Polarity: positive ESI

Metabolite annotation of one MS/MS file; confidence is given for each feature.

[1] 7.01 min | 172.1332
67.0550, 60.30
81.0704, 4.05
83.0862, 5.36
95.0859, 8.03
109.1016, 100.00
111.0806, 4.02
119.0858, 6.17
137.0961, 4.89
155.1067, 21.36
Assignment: The ion is C9H18NO2+. May be an in-source fragment. Estimated probability 1.00.
Fragment ions: 155.1067: C9H15O2+ | 137.0961: C9H13O+ | 119.0858: C9H11+ | 111.0806: C7H11O+ | 109.1016: C8H13+ | 95.0859: C7H11+ | 83.0862: C6H11+ | 81.0704: C6H9+ | 67.0550: C5H7+

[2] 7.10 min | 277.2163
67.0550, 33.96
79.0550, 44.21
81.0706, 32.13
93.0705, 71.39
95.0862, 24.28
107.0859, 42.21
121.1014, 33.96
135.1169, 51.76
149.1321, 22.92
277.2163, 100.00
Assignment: The ion is C18H29O2+. Class: Fatty Acyls. Estimated probability 1.00.
Fragment ions: 277.2163: C18H29O2+ (precursor) | 149.1321: C11H17+ | 135.1169: C10H15+ | 121.1014: C9H13+ | 107.0859: C8H11+ | 95.0862: C7H11+ | 93.0705: C7H9+ | 81.0706: C6H9+ | 79.0550: C6H7+ | 67.0550: C5H7+

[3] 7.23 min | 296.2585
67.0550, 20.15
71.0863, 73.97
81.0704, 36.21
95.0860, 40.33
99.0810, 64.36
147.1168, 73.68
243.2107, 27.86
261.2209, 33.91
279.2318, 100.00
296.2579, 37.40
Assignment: The ion is C18H34NO2+. Estimated probability 0.99.
Fragment ions: 296.2579: C18H34NO2+ (precursor) | 279.2318: C18H31O2+ | 261.2209: C18H29O+ | 243.2107: C18H27+ | 147.1168: C11H15+ | 99.0810: C6H11O+ | 95.0860: C7H11+ | 81.0704: C6H9+ | 71.0863: C5H11+ | 67.0550: C5H7+

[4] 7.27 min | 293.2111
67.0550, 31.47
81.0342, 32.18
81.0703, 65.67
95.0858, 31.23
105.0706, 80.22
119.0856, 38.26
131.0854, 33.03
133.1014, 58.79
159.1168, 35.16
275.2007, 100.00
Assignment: The ion is C18H29O3+. Estimated probability 1.00.
Fragment ions: 275.2007: C18H27O2+ | 159.1168: C12H15+ | 133.1014: C10H13+ | 131.0854: C10H11+ | 119.0856: C9H11+ | 105.0706: C8H9+ | 95.0858: C7H11+ | 81.0703: C6H9+ | 81.0342: C5H5O+ | 67.0550: C5H7+

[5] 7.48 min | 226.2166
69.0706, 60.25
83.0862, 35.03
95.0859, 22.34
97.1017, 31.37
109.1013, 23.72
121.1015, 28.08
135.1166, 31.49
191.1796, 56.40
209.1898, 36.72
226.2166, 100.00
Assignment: The ion is C14H28NO+. Class: Fatty Acyls. Estimated probability 1.00.
Fragment ions: 226.2166: C14H28NO+ (precursor) | 209.1898: C14H25O+ | 191.1796: C14H23+ | 121.1015: C9H13+ | 109.1013: C8H13+ | 97.1017: C7H13+ | 95.0859: C7H11+ | 83.0862: C6H11+ | 69.0706: C5H9+

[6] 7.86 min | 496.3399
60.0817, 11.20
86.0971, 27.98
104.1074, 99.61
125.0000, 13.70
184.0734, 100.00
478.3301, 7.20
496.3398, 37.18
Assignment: Lipid: LPC 16:0 (C24H50NO7P, [M+H]+).
Fragment ions: 496.3398: C24H51NO7P+ (precursor) | 478.3301: C24H49NO6P+ | 184.0734: C5H15NO4P+ | 125.0000: C2H6O4P+ | 104.1074: C5H14NO+ | 86.0971: C5H12N+ | 60.0817: C3H10N+

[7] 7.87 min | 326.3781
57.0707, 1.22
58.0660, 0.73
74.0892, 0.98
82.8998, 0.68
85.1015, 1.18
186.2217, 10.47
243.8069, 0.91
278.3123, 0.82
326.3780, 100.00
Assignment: The ion is C22H48N+. Estimated probability 1.00.
Fragment ions: 326.3780: C22H48N+ (precursor) | 186.2217: C12H28N+ | 85.1015: C6H13+ | 58.0660: C3H8N+ | 57.0707: C4H9+

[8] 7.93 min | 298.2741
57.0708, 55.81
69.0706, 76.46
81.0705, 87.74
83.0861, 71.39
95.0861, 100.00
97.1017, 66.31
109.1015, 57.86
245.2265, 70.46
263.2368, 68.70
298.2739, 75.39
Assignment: The ion is C18H36NO2+. Estimated probability 1.00.
Fragment ions: 298.2739: C18H36NO2+ (precursor) | 263.2368: C18H31O+ | 245.2265: C18H29+ | 109.1015: C8H13+ | 97.1017: C7H13+ | 95.0861: C7H11+ | 83.0861: C6H11+ | 81.0705: C6H9+ | 69.0706: C5H9+ | 57.0708: C4H9+

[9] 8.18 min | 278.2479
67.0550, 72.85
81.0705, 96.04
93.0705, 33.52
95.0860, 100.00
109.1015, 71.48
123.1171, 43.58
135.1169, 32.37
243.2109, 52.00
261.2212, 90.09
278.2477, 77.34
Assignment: The ion is C18H32NO+. Class: Fatty Acyls. Estimated probability 0.98.
Fragment ions: 278.2477: C18H32NO+ (precursor) | 261.2212: C18H29O+ | 243.2109: C18H27+ | 135.1169: C10H15+ | 123.1171: C9H15+ | 109.1015: C8H13+ | 95.0860: C7H11+ | 93.0705: C7H9+ | 81.0705: C6H9+ | 67.0550: C5H7+

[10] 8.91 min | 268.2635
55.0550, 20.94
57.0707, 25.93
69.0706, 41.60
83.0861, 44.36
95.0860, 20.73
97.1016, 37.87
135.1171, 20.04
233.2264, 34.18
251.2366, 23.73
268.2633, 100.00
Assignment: The ion is C17H34NO+. Class: Fatty Acyls. Estimated probability 1.00.
Fragment ions: 268.2633: C17H34NO+ (precursor) | 251.2366: C17H31O+ | 233.2264: C17H29+ | 135.1171: C10H15+ | 97.1016: C7H13+ | 95.0860: C7H11+ | 83.0861: C6H11+ | 69.0706: C5H9+ | 57.0707: C4H9+ | 55.0550: C4H7+

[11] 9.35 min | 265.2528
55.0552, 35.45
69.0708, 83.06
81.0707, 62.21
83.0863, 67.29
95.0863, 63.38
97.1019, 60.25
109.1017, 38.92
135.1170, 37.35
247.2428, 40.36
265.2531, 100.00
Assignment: Likely formula C18H34O2 ([M+H-H2O]+, ion C18H33O+). Class: Fatty Acyls. Estimated probability 0.93.
Fragment ions: 265.2531: C18H33O+ (precursor) | 247.2428: C18H31+ | 135.1170: C10H15+ | 109.1017: C8H13+ | 97.1019: C7H13+ | 95.0863: C7H11+ | 83.0863: C6H11+ | 81.0707: C6H9+ | 69.0708: C5H9+ | 55.0552: C4H7+

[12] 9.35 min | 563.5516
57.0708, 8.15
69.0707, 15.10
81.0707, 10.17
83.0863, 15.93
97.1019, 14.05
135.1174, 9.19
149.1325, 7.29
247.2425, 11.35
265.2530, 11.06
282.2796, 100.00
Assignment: The ion is C36H71N2O2+. Class: Fatty Acyls. Estimated probability 1.00.
Fragment ions: 282.2796: C18H36NO+ | 265.2530: C18H33O+ | 247.2425: C18H31+ | 149.1325: C11H17+ | 135.1174: C10H15+ | 97.1019: C7H13+ | 83.0863: C6H11+ | 81.0707: C6H9+ | 69.0707: C5H9+ | 57.0708: C4H9+

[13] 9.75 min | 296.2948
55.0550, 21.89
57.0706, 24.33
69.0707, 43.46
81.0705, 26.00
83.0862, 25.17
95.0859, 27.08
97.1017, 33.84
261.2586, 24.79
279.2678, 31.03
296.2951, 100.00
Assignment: The ion is C19H38NO+. Estimated probability 1.00.
Fragment ions: 296.2951: C19H38NO+ (precursor) | 261.2586: C19H33+ | 97.1017: C7H13+ | 95.0859: C7H11+ | 83.0862: C6H11+ | 81.0705: C6H9+ | 69.0707: C5H9+ | 57.0706: C4H9+ | 55.0550: C4H7+

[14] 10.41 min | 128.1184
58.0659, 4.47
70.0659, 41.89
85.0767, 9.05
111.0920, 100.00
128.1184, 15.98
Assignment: The ion is C6H14N3+. Estimated probability 1.00.
Fragment ions: 128.1184: C6H14N3+ (precursor) | 111.0920: C6H11N2+ | 85.0767: C4H9N2+ | 70.0659: C4H8N+ | 58.0659: C3H8N+
Chance of each structure for C6H13N3 [M+H]+: (2-methyl-1,4,5,6-tetrahydropyrimidin-6-yl)methanamine, CC1=NCCC(CN)N1 0.12 | 3-(3-aminopropylamino)propanenitrile, N#CCCNCCCN 0.06 | something else 0.82

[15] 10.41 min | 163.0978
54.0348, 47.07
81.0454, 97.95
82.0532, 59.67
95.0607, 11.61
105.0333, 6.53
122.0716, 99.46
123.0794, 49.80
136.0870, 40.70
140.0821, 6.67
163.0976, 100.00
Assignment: The ion is C8H11N4+. Estimated probability 1.00.
Fragment ions: 163.0976: C8H11N4+ (precursor) | 136.0870: C7H10N3+ | 123.0794: C6H9N3+• | 122.0716: C6H8N3+ | 95.0607: C5H7N2+ | 81.0454: C4H5N2+ | 54.0348: C3H4N+

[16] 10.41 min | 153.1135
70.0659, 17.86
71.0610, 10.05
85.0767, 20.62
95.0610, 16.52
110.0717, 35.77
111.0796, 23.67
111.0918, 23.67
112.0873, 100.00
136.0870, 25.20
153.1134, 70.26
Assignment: The ion is C7H13N4+. Estimated probability 1.00.
Fragment ions: 153.1134: C7H13N4+ (precursor) | 136.0870: C7H10N3+ | 112.0873: C5H10N3+ | 111.0918: C6H11N2+ | 110.0717: C5H8N3+ | 95.0610: C5H7N2+ | 85.0767: C4H9N2+ | 71.0610: C3H7N2+ | 70.0659: C4H8N+

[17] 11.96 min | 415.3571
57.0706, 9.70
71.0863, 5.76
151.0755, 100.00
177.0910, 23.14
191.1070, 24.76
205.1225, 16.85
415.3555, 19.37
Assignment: The ion is C28H47O2+. Estimated probability 0.99.
Fragment ions: 415.3555: C28H47O2+ (precursor) | 205.1225: C13H17O2+ | 191.1070: C12H15O2+ | 177.0910: C11H13O2+ | 151.0755: C9H11O2+ | 71.0863: C5H11+ | 57.0706: C4H9+
Chance of each structure for C28H46O2 [M+H]+: CC(C)=CCCC(C)CCCC(C)CCCC1(C)CCc2cc(O)c(C)c(C)c2O1 0.15 | CC(C)=CCCC(C)CCCC(C)CCCC1(C)CCc2c(C)c(O)cc(C)c2O1 0.07 | something else 0.78
